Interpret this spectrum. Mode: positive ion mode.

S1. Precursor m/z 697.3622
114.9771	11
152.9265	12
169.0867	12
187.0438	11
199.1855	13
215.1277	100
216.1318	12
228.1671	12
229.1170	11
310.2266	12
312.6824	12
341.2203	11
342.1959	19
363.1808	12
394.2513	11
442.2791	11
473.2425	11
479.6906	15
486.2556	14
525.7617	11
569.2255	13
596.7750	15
Formula only (level 4): ion C39H47F2N8S+; adduct uncertain. Retention 4.7 min.
Fragment ions: m/z 569.2255 C32H31F2N6S+ | m/z 342.1959 C23H24N3+ | m/z 341.2203 C17H25N8+ | m/z 310.2266 C20H28N3+ | m/z 229.1170 C11H18FN2S+ | m/z 199.1855 C13H24F+ | m/z 187.0438 C6H8FN4S+ | m/z 169.0867 C7H15F2S+ | m/z 114.9771 C3FN2S+

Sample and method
Species: Homo sapiens
MS platform: maXis
Material: sputum
Method: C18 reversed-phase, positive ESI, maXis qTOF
Title: Cross Sectional CF Sputum Samples
Tags: cystic fibrosis, sputum
